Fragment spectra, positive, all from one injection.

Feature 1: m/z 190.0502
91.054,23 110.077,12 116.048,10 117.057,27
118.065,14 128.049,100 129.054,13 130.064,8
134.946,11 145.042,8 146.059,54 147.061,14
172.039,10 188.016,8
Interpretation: Ion C10H8NO3+, likely [M+H]+ of C10H7NO3; structure open. Class: Quinolines and derivatives. Confidence 0.92. RT 0.7 min.
Assigned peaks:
  91.054 C7H7+ (C3HNO3 lost)
  117.057 C8H7N+•
  118.065 C8H8N+ (C2O3 lost)
  128.049 C9H6N+ (CH2O3 lost)
  172.039 C10H6NO2+ (H2O lost)
Chance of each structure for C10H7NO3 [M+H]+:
  O=C(O)c1ccc(O)c2ncccc12, p=0.07
  1-oxidoquinolin-1-ium-6-carboxylic acid, O=C(O)c1ccc2c(ccc[n+]2[O-])c1, p=0.03
  something else, p=0.90

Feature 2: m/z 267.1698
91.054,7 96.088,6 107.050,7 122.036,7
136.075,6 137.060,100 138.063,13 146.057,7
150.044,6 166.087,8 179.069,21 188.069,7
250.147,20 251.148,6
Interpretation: Ion C14H23N2O3+, likely [M+H]+ of C14H22N2O3; structure open. Class: Phenols. Confidence 0.92. RT 0.9 min.
Assigned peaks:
  91.054 C7H7+
  107.050 C7H7O+
  136.075 C8H10NO+
  137.060 C8H9O2+
  166.087 C9H12NO2+
  179.069 C10H11O3+ (C4H12N2 lost)

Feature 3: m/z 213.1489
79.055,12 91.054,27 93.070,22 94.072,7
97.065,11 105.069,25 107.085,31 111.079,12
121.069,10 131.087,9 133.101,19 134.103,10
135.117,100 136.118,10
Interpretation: Composition C12H21O3+; not identified further. Confidence 1.00. RT 3.0 min.
Assigned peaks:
  79.055 C6H7+
  91.054 C7H7+
  93.070 C7H9+
  97.065 C6H9O+
  105.069 C8H9+
  107.085 C8H11+
  133.101 C10H13+ (C2H8O3 lost)
  135.117 C10H15+ (C2H6O3 lost)
Chance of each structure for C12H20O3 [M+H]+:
  Dihydrojasmonic Acid, CCCCCC1C(=O)CCC1CC(=O)O, p=0.18
  something else, p=0.82

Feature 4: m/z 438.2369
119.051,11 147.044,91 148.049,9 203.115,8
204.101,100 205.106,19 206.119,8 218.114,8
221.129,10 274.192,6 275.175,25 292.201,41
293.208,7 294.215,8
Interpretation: Tentative: Dicoumaroyl Spermidine (C25H31N3O4, [M+H]+), O=C(C=Cc1ccc(O)cc1)NCCCCNCCCNC(=O)C=Cc1ccc(O)cc1, or a close isomer. (Benzenoids / Benzene and substituted derivatives). RT 3.3 min.
Assigned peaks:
  147.044 C9H7O2+
  204.101 C12H14NO2+
  221.129 C12H17N2O2+
  274.192 C16H24N3O+
  275.175 C16H23N2O2+
  292.201 C16H26N3O2+

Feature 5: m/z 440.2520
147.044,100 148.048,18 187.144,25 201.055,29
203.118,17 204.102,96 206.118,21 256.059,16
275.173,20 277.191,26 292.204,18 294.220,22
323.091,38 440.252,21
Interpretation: Ion C25H34N3O4+, likely [M+H]+ of C25H33N3O4; structure open. Confidence 0.92. RT 3.3 min.
Assigned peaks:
  147.044 C9H7O2+
  187.144 C9H19N2O2+
  201.055 C12H9O3+
  203.118 C12H15N2O+
  204.102 C12H14NO2+
  206.118 C12H16NO2+
  277.191 C16H25N2O2+
  294.220 C18H30O3+•
  440.252 precursor
Chance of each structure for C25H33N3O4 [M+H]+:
  O=C(C=Cc1ccc(O)cc1)NCCCNCCCCNC(=O)CCc1ccc(O)cc1 (in silico), p=0.09
  NCCCCN(CCCNC(=O)C=Cc1ccc(O)cc1)C(=O)CCc1ccc(O)cc1 (in silico), p=0.03
  something else, p=0.88

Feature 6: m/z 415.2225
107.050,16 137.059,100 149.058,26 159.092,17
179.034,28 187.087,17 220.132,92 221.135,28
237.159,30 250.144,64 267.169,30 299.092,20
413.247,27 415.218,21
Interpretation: Ion C23H31N2O5+, likely [M+H]+ of C23H30N2O5; structure open. Confidence 0.93. RT 3.7 min.
Assigned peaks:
  137.059 C8H9O2+
  159.092 C10H11N2+
  179.034 C9H7O4+
  187.087 C11H11N2O+
  220.132 C13H18NO2+
  237.159 C13H21N2O2+
  250.144 C14H20NO3+
  267.169 C14H23N2O3+
  299.092 C17H15O5+
Chance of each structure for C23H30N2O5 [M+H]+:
  COc1cc(CCC(=O)NCCCCNC(=O)CCc2ccc(O)cc2)ccc1O (in silico), p=0.19
  something else, p=0.81

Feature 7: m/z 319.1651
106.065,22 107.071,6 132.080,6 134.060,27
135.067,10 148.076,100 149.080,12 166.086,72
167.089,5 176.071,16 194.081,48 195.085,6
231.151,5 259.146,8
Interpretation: Ion C17H23N2O4+, likely [M+H]+ of C17H22N2O4; structure open. Confidence 0.87. RT 3.8 min.
Assigned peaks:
  106.065 C7H8N+
  132.080 C9H10N+
  134.060 C8H8NO+
  148.076 C9H10NO+
  166.086 C9H12NO2+
  176.071 C10H10NO2+
  194.081 C10H12NO3+
  231.151 C14H19N2O+ (C3H4O3 lost)

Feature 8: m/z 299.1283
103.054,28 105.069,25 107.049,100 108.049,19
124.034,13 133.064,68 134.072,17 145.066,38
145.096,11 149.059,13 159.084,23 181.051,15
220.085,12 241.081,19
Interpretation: Composition C18H19O4+; not identified further. Confidence 0.99. RT 3.9 min.
Assigned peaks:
  103.054 C8H7+
  105.069 C8H9+
  107.049 C7H7O+
  133.064 C9H9O+
  134.072 C9H10O+•
  149.059 C9H9O2+
Chance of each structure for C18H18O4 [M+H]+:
  Enterolactone, O=C1OCC(Cc2cccc(O)c2)C1Cc1cccc(O)c1, p=0.22
  3,4-bis[(4-hydroxyphenyl)methyl]oxolan-2-one, O=C1OCC(Cc2ccc(O)cc2)C1Cc1ccc(O)cc1, p=0.07
  something else, p=0.71

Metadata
Species: Mus musculus
MS platform: maXis
Treatment: GOS in drinking water
Method: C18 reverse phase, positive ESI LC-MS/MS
Time: day of treatment: d5
Treatment stage: Treatment
Material: feces
